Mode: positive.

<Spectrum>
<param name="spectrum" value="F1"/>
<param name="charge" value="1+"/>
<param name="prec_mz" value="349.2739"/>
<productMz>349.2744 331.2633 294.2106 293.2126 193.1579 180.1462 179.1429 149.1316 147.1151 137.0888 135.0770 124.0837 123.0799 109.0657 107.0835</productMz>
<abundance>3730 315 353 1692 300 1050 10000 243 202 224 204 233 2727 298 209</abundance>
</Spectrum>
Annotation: Ion formula C22H37O3+; adduct and structure open. Confidence 1.00. Retention 7.7 min.
Fragment ions: 123.0799 = C8H11O+ | 179.1429 = C12H19O+ | 293.2126 = C18H29O3+ (loss of C4H8) | 349.2744 = precursor

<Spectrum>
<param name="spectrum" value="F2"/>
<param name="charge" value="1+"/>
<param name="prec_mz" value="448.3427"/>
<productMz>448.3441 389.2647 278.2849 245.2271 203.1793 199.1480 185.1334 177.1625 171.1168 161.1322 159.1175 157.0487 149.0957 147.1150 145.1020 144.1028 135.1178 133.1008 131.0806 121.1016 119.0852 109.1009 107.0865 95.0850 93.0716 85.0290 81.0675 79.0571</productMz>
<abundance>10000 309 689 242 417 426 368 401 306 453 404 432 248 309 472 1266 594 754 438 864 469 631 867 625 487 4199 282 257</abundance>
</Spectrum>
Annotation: CAR 20:4, C27H45NO4, [M+H]+; acylcarnitine by its class-specific fragments. The chain is known only by its carbons and double bonds. Retention 7.2 min.
Fragment ions: 85.0290 = C4H5O2+ | 95.0850 = C7H11+ | 107.0865 = C8H11+ | 109.1009 = C8H13+ | 119.0852 = C9H11+ | 121.1016 = C9H13+ | 133.1008 = C10H13+ | 135.1178 = C10H15+ | 144.1028 = C7H14NO2+ | 145.1020 = C11H13+ | 149.0957 = C10H13O+ | 157.0487 = C7H9O4+ | 159.1175 = C12H15+ | 161.1322 = C12H17+ | 171.1168 = C13H15+ | 177.1625 = C13H21+ | 185.1334 = C14H17+ | 199.1480 = C15H19+ | 203.1793 = C15H23+ | 245.2271 = C18H29+ | 278.2849 = C19H36N+ | 448.3441 = precursor

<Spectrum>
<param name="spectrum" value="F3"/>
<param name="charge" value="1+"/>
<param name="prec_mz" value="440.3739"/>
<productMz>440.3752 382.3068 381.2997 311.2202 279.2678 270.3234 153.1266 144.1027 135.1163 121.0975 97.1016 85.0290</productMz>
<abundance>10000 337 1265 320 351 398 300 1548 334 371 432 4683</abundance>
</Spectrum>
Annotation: Level 3: CAR 19:1 | C26H49NO4 | [M+H]+. Retention 7.8 min.
Fragment ions: 85.0290 = C4H5O2+ | 97.1016 = C7H13+ | 135.1163 = C10H15+ | 144.1027 = C7H14NO2+ | 153.1266 = C10H17O+ | 279.2678 = C19H35O+ | 311.2202 = C18H31O4+ | 381.2997 = C23H41O4+ (loss of C3H9N) | 440.3752 = precursor

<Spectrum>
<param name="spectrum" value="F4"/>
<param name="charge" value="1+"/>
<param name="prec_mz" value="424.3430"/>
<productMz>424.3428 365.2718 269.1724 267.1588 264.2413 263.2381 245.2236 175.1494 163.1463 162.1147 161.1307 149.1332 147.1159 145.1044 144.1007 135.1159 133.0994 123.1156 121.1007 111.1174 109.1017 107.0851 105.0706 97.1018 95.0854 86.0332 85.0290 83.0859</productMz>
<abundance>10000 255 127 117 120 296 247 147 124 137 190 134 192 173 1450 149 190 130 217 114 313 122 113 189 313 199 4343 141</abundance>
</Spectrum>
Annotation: [M+H]+ of CAR 18:2, C25H45NO4 (rule-based lipid annotation). Retention 7.1 min.
Fragment ions: 85.0290 = C4H5O2+ | 95.0854 = C7H11+ | 97.1018 = C7H13+ | 109.1017 = C8H13+ | 121.1007 = C9H13+ | 144.1007 = C7H14NO2+ | 147.1159 = C11H15+ | 263.2381 = C18H31O+ | 424.3428 = precursor

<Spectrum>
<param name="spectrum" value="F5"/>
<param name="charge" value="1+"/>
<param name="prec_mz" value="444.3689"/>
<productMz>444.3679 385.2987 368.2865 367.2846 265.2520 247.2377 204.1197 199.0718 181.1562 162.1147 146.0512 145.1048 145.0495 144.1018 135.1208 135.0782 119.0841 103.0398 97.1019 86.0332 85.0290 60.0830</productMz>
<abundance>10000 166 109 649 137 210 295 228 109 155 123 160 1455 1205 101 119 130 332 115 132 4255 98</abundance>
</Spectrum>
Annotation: Lipid: CAR 18:0;O (C25H49NO5, [M+H]+). Only the carbons, unsaturation and extra oxygens of the chain are known. Retention 7.3 min.
Fragment ions: 85.0290 = C4H5O2+ | 103.0398 = C4H7O3+ | 144.1018 = C7H14NO2+ | 145.0495 = C6H9O4+ | 367.2846 = C22H39O4+ (loss of C3H11NO) | 444.3679 = precursor

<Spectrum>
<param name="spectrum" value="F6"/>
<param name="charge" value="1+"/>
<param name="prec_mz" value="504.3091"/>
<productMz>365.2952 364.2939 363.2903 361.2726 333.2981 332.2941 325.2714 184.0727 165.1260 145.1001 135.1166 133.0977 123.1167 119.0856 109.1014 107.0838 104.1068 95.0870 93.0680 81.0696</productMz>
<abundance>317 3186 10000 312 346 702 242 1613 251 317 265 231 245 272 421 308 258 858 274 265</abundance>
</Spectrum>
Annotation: Ion formula C25H47NO7P+; adduct and structure open. Class: Glycerophospholipids. Confidence 1.00. Retention 6.9 min.
Fragment ions: 109.1014 = C8H13+ | 184.0727 = C5H15NO4P+ | 332.2941 = C22H38NO+ | 363.2903 = C23H39O3+

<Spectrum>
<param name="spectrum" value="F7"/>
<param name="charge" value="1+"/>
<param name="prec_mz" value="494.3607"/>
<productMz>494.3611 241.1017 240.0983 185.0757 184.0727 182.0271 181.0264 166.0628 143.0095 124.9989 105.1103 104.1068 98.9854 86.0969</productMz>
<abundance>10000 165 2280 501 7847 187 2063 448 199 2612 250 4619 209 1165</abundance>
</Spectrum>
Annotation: Ion C25H53NO6P+, likely [M+H]+ of C25H52NO6P; structure open. Class: Glycerophospholipids. Confidence 0.99. Retention 7.4 min.
Fragment ions: 86.0969 = C5H12N+ | 104.1068 = C5H14NO+ | 124.9989 = C2H6O4P+ | 166.0628 = C5H13NO3P+ | 181.0264 = C5H10O5P+ | 184.0727 = C5H15NO4P+ | 240.0983 = C8H19NO5P+ | 494.3611 = precursor

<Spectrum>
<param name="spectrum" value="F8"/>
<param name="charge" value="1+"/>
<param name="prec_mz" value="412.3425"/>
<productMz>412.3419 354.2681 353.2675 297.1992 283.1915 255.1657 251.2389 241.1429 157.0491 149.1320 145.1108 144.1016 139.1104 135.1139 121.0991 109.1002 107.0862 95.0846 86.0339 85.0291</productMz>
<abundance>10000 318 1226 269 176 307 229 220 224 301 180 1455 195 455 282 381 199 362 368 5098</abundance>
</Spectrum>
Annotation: [M+H]+ of CAR 17:1, C24H45NO4 (rule-based lipid annotation). The chain is known only by its carbons and double bonds. Retention 7.2 min.
Fragment ions: 85.0291 = C4H5O2+ | 95.0846 = C7H11+ | 109.1002 = C8H13+ | 144.1016 = C7H14NO2+ | 149.1320 = C11H17+ | 157.0491 = C7H9O4+ | 241.1429 = C13H21O4+ | 353.2675 = C21H37O4+ (loss of C3H9N) | 412.3419 = precursor

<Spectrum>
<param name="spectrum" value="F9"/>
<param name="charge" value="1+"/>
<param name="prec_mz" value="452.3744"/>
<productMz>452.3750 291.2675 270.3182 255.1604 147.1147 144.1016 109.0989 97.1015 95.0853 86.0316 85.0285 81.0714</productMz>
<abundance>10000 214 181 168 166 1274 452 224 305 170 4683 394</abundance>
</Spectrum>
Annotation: Ion formula C27H50NO4+; adduct and structure open. Class: Fatty Acyls. Confidence 1.00. Retention 7.8 min.
Fragment ions: 85.0285 = C4H5O2+ | 95.0853 = C7H11+ | 97.1015 = C7H13+ | 144.1016 = C7H14NO2+ | 291.2675 = C20H35O+ | 452.3750 = precursor

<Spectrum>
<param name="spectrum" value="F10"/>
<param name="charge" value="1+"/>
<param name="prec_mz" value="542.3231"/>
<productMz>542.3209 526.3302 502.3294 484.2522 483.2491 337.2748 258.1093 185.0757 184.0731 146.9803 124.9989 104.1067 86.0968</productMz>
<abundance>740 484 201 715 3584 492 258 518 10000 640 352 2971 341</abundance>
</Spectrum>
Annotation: Ion formula C26H50NNaO7P+; adduct and structure open. Class: Glycerophospholipids. Confidence 0.97. Retention 6.8 min.
Fragment ions: 104.1067 = C5H14NO+ | 146.9803 = C2H5NaO4P+ | 337.2748 = C21H37O3+ | 483.2491 = C23H41NaO7P+ (loss of C3H9N) | 542.3209 = precursor

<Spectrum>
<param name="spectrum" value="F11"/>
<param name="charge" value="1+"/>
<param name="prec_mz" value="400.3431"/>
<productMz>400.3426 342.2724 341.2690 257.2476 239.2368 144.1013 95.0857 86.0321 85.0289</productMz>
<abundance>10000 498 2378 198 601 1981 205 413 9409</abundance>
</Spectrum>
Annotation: Ion formula C23H46NO4+; adduct and structure open. Class: Fatty Acyls. Confidence 1.00. Retention 7.4 min.
Fragment ions: 85.0289 = C4H5O2+ | 144.1013 = C7H14NO2+ | 239.2368 = C16H31O+ | 341.2690 = C20H37O4+ (loss of C3H9N) | 400.3426 = precursor

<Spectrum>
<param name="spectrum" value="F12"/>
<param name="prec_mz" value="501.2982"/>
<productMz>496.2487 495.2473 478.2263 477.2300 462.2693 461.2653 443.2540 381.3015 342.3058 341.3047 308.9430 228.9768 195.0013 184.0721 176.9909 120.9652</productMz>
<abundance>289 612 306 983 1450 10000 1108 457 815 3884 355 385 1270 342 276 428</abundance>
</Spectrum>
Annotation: Unassigned. Retention 7.6 min.

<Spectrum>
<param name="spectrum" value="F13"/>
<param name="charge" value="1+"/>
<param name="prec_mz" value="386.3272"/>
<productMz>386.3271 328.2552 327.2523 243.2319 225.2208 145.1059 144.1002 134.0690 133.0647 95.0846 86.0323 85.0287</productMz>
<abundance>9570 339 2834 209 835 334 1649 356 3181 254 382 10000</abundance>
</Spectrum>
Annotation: CAR 15:0, C22H43NO4, [M+H]+; acylcarnitine by its class-specific fragments. Branching and the place of the chain on the backbone are not determined. Retention 7.1 min.
Fragment ions: 85.0287 = C4H5O2+ | 133.0647 = C9H9O+ | 225.2208 = C15H29O+ | 327.2523 = C19H35O4+ (loss of C3H9N) | 386.3271 = precursor

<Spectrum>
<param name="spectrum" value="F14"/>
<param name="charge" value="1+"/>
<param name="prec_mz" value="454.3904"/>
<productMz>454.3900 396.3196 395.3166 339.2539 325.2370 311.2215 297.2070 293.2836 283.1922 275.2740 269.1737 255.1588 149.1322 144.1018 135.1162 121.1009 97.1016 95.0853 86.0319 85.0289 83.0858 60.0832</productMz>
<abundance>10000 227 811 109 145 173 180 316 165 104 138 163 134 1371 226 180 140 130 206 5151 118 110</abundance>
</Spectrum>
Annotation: Fragments are those of a acylcarnitine. Mass fits CAR 20:1, C27H51NO4, as [M+H]+. Retention 8.1 min.
Fragment ions: 85.0289 = C4H5O2+ | 135.1162 = C10H15+ | 144.1018 = C7H14NO2+ | 293.2836 = C20H37O+ | 395.3166 = C24H43O4+ (loss of C3H9N) | 454.3900 = precursor

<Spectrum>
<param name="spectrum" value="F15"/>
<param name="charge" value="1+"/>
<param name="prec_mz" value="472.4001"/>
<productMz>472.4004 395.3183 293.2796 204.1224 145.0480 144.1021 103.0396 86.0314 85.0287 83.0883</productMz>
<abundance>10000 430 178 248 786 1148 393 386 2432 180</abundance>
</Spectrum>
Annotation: Level 3: CAR 20:0;O | C27H53NO5 | [M+H]+. Retention 7.9 min.
Fragment ions: 85.0287 = C4H5O2+ | 103.0396 = C4H7O3+ | 144.1021 = C7H14NO2+ | 204.1224 = C9H18NO4+ | 472.4004 = precursor

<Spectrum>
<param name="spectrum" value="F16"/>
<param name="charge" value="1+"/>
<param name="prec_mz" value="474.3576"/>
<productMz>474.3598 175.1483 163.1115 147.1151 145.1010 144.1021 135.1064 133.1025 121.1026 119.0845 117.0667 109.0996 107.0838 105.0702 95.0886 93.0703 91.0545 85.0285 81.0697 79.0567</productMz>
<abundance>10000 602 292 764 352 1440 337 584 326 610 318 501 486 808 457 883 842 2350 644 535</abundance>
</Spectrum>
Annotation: Ion formula C29H48NO4+; adduct and structure open. Confidence 0.96. Retention 7.3 min.
Fragment ions: 81.0697 = C6H9+ | 85.0285 = C4H5O2+ | 91.0545 = C7H7+ | 93.0703 = C7H9+ | 105.0702 = C8H9+ | 119.0845 = C9H11+ | 144.1021 = C7H14NO2+ | 145.1010 = C11H13+ | 163.1115 = C11H15O+ | 175.1483 = C13H19+ | 474.3598 = precursor

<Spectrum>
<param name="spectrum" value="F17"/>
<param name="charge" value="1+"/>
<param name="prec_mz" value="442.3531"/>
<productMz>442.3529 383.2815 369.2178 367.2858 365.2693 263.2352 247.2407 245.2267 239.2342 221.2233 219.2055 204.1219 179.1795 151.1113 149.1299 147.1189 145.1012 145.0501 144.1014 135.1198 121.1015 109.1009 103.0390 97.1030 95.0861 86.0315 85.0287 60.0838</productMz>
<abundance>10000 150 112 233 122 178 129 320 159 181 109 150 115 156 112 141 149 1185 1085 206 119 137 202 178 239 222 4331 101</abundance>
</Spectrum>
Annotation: Level 3: CAR 18:1;O | C25H47NO5 | [M+H]+. Retention 6.9 min.
Fragment ions: 85.0287 = C4H5O2+ | 95.0861 = C7H11+ | 103.0390 = C4H7O3+ | 144.1014 = C7H14NO2+ | 145.0501 = C6H9O4+ | 263.2352 = C18H31O+ | 442.3529 = precursor

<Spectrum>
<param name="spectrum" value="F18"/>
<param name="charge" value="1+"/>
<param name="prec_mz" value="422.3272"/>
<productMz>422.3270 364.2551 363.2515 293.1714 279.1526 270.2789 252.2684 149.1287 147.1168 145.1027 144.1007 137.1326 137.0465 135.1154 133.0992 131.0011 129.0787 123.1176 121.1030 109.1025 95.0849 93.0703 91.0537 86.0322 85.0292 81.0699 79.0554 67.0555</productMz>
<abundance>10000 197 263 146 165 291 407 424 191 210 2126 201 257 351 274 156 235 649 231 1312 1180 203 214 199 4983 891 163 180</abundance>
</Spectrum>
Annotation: Fragments are those of a acylcarnitine. Mass fits CAR 18:3, C25H43NO4, as [M+H]+. Retention 6.8 min.
Fragment ions: 81.0699 = C6H9+ | 85.0292 = C4H5O2+ | 91.0537 = C7H7+ | 93.0703 = C7H9+ | 95.0849 = C7H11+ | 123.1176 = C9H15+ | 135.1154 = C10H15+ | 137.1326 = C10H17+ | 144.1007 = C7H14NO2+ | 252.2684 = C17H34N+ | 270.2789 = C17H36NO+ | 363.2515 = C22H35O4+ (loss of C3H9N) | 422.3270 = precursor

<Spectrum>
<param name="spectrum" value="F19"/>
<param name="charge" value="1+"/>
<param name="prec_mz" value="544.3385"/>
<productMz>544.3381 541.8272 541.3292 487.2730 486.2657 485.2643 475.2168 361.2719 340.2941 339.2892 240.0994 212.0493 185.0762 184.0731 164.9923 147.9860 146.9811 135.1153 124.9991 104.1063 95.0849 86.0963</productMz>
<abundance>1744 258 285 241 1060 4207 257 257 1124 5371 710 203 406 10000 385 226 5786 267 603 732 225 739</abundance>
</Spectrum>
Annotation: Ion formula C26H52NNaO7P+; adduct and structure open. Class: Glycerophospholipids. Confidence 0.95. Retention 7.1 min.
Fragment ions: 86.0963 = C5H12N+ | 104.1063 = C5H14NO+ | 146.9811 = C2H5NaO4P+ | 339.2892 = C21H39O3+ | 485.2643 = C23H43NaO7P+ (loss of C3H9N)

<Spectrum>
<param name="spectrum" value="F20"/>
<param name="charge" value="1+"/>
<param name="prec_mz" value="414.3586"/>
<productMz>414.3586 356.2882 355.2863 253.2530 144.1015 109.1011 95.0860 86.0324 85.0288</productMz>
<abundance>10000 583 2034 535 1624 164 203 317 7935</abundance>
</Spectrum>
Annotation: [M+H]+ of CAR 17:0, C24H47NO4 (rule-based lipid annotation). Retention 7.7 min.
Fragment ions: 85.0288 = C4H5O2+ | 144.1015 = C7H14NO2+ | 253.2530 = C17H33O+ | 355.2863 = C21H39O4+ (loss of C3H9N) | 414.3586 = precursor

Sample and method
Source given for the study: food metagenome
Mass spectrometer: maXis
Sample metadata: material: Beef_steaks_and_meat_raw; method: C18 reverse phase UHPLC, ESI positive, Bruker maXis impact HD; extract: ethanol-water (19:1); setting: solid material, frozen
Title: GFOP - Food - Beverage - Data set 1
Tags: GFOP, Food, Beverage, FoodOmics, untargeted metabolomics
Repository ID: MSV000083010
